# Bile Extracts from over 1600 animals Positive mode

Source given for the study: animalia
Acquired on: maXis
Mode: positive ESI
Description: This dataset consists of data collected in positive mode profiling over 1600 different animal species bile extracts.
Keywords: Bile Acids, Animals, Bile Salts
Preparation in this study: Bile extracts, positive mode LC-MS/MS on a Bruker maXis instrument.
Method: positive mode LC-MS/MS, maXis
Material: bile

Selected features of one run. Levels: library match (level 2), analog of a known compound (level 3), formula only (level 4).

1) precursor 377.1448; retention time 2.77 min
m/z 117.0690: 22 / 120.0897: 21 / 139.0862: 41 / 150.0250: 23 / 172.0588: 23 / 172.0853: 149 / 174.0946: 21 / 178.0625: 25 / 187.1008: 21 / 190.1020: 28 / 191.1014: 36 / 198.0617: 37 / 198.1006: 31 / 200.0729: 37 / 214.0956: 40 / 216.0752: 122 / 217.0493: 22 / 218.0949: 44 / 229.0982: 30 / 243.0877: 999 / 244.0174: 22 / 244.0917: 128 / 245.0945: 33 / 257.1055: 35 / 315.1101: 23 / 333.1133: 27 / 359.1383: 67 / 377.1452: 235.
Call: Main product ions: 216.0752 C11H10N3O2+, 172.0853 C10H10N3+. Riboflavin, Cc1cc2nc3c(=O)[nH]c(=O)nc-3n(CC(O)C(O)C(O)CO)c2cc1C; C17H20N4O6, [M+H]+. No standard was run. Class: Pteridines and derivatives.
Candidates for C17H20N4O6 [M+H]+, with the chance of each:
Riboflavin, Cc1cc2nc3c(=O)[nH]c(=O)nc-3n(CC(O)C(O)C(O)CO)c2cc1C 0.91
something else 0.09

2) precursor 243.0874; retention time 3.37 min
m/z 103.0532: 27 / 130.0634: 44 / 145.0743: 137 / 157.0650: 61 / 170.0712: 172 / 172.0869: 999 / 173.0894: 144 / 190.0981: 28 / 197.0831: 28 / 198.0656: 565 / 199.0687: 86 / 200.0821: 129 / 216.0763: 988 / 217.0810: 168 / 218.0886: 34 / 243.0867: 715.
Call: Fragment formulas: 216.0763 C11H10N3O2+, 172.0869 C10H10N3+. Putatively lumichrome (C12H10N4O2, [M+H]+): Cc1cc2nc3[nH]c(=O)[nH]c(=O)c3nc2cc1C. Class: Organoheterocyclic compounds > Pteridines and derivatives.

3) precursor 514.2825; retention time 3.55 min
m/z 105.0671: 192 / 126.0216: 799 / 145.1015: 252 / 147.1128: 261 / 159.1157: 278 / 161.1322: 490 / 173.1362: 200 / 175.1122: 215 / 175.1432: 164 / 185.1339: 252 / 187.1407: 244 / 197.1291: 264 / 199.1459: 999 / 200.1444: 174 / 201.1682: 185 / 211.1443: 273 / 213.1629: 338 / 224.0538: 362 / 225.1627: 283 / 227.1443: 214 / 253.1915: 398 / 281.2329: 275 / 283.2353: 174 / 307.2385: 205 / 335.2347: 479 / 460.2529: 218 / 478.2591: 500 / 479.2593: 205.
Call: Ion formula C26H44NO7S+; adduct and structure open. Class: Steroids and steroid derivatives.

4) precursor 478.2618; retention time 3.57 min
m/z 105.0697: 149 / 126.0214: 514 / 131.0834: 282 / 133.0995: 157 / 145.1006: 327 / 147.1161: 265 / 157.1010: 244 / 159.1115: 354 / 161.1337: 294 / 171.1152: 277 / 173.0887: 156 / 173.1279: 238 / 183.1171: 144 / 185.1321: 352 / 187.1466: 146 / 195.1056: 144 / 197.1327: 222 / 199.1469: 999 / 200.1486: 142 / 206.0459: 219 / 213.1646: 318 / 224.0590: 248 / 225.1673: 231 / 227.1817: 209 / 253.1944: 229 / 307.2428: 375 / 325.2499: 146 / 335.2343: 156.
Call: Ion formula C26H40NO5S+; adduct and structure open. Class: Steroids and steroid derivatives. Possibly formed in the source.

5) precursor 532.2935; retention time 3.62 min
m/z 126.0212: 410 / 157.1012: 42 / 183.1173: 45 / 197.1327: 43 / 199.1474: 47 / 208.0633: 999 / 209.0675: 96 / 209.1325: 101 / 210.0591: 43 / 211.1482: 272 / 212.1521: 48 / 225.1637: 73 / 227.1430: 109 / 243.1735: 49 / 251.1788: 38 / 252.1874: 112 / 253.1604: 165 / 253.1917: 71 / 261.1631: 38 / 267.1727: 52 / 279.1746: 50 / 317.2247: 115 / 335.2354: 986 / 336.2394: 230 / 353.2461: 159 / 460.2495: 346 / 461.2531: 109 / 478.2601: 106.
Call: Likely formula C26H45NO8S ([M+H]+, ion C26H46NO8S+). Class: Steroids and steroid derivatives.

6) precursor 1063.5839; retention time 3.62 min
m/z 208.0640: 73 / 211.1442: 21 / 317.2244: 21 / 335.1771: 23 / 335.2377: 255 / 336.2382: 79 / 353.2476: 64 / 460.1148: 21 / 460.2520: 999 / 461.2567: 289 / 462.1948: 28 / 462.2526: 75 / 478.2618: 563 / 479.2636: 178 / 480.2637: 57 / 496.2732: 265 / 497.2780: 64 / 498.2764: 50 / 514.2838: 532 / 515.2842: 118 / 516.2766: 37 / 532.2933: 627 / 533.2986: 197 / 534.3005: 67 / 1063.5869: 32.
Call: Ion formula C52H91N2O16S2+; adduct and structure open. Class: Steroids and steroid derivatives.

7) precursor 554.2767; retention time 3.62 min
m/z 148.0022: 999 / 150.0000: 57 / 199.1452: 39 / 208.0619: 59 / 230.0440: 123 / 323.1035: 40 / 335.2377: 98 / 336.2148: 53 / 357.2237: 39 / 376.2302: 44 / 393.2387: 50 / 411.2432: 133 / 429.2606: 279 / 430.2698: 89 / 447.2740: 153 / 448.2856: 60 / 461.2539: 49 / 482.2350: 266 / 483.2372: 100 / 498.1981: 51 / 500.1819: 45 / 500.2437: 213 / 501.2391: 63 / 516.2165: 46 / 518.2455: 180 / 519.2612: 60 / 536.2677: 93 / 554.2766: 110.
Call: Likely formula C26H45NO8S ([M+Na]+, ion C26H45NNaO8S+). Class: Steroids and steroid derivatives.
Candidates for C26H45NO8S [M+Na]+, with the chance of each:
CC(CCC(=O)NCCS(=O)(=O)O)C1CCC2C3C(O)C(O)C4CC(O)CCC4(C)C3CC(O)C12C (in silico) 0.08
CC(CCC(=O)NCCS(=O)(=O)O)C1CCC2C3C(O)CC4C(O)C(O)CCC4(C)C3CC(O)C12C 0.04
something else 0.88

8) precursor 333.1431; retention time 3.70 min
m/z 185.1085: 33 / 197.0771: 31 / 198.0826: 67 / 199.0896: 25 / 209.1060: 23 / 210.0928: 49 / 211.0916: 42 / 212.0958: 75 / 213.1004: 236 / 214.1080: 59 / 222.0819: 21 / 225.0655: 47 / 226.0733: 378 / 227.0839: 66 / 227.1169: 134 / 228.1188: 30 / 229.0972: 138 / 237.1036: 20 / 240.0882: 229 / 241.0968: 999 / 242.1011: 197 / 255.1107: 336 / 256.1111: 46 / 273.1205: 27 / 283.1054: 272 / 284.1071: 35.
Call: Assigned ions: 283.1054 C16H15N2O3+, 255.1107 C15H15N2O2+, 241.0968 C14H13N2O2+, 229.0972 C13H13N2O2+, 227.1169 C14H15N2O+, 213.1004 C13H13N2O+. Likely formula C17H20N2O5 ([M+H]+, ion C17H21N2O5+).

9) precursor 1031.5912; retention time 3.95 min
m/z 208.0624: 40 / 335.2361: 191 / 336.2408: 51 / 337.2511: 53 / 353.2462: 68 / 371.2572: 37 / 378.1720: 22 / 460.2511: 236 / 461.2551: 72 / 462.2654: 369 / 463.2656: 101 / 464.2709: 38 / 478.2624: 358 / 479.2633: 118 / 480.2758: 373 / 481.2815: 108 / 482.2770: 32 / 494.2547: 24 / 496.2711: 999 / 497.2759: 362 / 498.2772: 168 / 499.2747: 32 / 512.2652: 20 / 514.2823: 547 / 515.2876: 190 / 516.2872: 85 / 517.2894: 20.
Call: Ion formula C52H91N2O14S2+; adduct and structure open. Class: Steroids and steroid derivatives.
Candidates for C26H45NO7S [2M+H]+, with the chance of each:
taurohyocholic acid, CC(CCC(=O)NCCS(=O)(=O)O)C1CCC2C3C(O)C(O)C4CC(O)CCC4(C)C3CCC12C 0.30
Taurocholic acid, CC(CCC(=O)NCCS(=O)(=O)O)C1CCC2C3C(O)CC4CC(O)CCC4(C)C3CC(O)C12C 0.13
something else 0.57

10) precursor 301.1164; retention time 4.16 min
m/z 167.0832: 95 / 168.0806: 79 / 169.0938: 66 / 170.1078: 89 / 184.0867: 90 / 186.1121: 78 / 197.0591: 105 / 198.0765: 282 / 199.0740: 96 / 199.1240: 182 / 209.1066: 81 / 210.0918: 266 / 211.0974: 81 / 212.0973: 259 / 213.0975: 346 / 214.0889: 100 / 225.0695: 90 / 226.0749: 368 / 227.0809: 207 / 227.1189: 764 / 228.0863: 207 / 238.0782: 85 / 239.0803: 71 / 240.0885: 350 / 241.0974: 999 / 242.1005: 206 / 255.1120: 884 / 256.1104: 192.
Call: Likely formula C16H16N2O4 ([M+H]+, ion C16H17N2O4+).

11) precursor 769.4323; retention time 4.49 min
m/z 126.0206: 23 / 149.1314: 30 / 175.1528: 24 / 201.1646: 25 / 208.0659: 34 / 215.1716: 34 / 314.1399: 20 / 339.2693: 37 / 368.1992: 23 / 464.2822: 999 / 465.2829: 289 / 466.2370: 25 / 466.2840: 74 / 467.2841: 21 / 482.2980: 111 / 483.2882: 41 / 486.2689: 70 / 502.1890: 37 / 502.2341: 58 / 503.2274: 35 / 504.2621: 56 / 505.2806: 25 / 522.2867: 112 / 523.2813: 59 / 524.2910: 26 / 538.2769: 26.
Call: Not annotated.

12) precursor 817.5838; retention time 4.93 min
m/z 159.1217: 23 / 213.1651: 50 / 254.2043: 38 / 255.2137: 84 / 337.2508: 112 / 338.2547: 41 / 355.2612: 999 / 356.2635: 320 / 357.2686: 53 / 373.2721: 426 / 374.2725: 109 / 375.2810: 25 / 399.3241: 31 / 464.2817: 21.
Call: Fragments: 373.2721 C24H37O3+, 355.2612 C24H35O2+, 337.2508 C24H33O+. Ion formula C48H81O10+; adduct and structure open. Class: Steroids and steroid derivatives.
Candidates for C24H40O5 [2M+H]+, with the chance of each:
cholic acid, CC(CCC(=O)O)C1CCC2C3C(O)CC4CC(O)CCC4(C)C3CC(O)C12C 0.30
something else 0.70

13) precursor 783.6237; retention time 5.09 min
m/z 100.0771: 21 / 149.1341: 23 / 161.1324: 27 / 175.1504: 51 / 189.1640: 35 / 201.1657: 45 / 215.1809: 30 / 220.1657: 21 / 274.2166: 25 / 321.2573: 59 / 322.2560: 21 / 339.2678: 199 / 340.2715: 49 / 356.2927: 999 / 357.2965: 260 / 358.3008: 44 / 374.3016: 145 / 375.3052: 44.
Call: Ion formula C48H83N2O6+; adduct and structure open. Class: Steroids and steroid derivatives.
Candidates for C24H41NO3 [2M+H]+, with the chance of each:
CC(CCC(N)=O)C1CCC2C3CC(O)C4CC(O)CCC4(C)C3CCC12C (in silico) 0.17
CC(CCC(N)=O)C1CCC2C3C(O)CC4CC(O)CCC4(C)C3CCC12C 0.14
something else 0.69

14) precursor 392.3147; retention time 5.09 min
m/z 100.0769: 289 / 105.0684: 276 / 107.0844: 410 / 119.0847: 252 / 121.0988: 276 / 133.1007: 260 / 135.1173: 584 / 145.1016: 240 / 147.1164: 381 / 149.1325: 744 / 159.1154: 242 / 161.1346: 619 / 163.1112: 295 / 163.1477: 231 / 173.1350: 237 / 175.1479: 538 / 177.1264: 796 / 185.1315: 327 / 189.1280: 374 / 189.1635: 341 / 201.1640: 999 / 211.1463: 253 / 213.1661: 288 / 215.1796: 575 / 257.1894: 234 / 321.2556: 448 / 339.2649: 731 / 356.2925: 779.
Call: Likely formula C24H41NO3 ([M+H]+, ion C24H42NO3+). Class: Steroids and steroid derivatives.
Candidates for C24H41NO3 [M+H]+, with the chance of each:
CC(CCC(N)=O)C1CCC2C3C(O)CC4CC(O)CCC4(C)C3CCC12C 0.23
CC(CCC(N)=O)C1CCC2C3CC(O)C4CC(O)CCC4(C)C3CCC12C (in silico) 0.08
something else 0.69

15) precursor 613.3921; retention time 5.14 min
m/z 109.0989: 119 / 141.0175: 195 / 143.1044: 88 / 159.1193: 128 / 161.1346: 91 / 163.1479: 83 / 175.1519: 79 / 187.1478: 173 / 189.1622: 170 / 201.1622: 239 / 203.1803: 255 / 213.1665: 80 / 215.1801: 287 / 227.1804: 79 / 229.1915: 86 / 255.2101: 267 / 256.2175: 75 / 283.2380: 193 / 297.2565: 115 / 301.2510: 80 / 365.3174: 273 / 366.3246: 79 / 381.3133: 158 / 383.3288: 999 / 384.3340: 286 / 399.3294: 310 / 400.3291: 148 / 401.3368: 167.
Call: Likely formula C33H56O10 ([M+H]+, ion C33H57O10+). Class: Steroids and steroid derivatives.

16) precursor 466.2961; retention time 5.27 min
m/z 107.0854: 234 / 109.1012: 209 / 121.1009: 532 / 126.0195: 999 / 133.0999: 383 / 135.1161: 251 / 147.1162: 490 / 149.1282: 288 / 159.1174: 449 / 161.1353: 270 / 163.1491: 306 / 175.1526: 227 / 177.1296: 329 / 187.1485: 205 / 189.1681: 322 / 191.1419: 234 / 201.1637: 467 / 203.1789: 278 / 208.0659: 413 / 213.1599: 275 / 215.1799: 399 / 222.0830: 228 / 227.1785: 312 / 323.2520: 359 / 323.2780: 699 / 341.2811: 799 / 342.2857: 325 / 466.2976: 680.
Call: Ion formula C26H44NO4S+; adduct and structure open. Class: Steroids and steroid derivatives.

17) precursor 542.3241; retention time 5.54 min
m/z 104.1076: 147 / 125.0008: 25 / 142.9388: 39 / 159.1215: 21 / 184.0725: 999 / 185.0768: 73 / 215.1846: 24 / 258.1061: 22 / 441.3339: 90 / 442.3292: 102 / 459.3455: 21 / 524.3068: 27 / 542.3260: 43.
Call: Main product ions: 184.0725 C5H15NO4P+, 104.1076 C5H14NO+. [M+H]+ of LPC 20:5, C28H48NO7P (rule-based lipid annotation).

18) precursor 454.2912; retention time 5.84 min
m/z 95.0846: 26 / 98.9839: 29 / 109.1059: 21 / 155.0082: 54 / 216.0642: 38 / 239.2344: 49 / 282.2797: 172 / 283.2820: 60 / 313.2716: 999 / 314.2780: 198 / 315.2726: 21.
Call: Fragment formulas: 313.2716 C19H37O3+, 282.2797 C18H36NO+, 239.2344 C16H31O+. Fragments are those of a lysophosphatidylethanolamine. Mass fits LPE 16:0, C21H44NO7P, as [M+H]+.

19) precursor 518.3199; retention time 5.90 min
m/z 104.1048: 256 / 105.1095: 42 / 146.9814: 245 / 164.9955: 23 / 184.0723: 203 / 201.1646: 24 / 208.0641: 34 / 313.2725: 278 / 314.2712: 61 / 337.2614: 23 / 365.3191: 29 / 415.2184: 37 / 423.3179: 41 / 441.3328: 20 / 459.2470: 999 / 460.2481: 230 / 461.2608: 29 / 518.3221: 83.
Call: [M+Na]+ of LPC 16:0, C24H50NO7P.

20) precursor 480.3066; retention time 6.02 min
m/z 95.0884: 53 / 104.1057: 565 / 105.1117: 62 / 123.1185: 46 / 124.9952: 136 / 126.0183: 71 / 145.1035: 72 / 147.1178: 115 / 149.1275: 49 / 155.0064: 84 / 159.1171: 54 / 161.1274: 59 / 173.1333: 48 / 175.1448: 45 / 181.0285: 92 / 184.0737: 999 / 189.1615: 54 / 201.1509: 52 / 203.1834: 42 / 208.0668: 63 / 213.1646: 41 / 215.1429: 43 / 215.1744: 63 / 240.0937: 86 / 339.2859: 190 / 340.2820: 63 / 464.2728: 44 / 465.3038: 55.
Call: Ion formula C23H47NO7P+; adduct and structure open. Class: Glycerophospholipids.
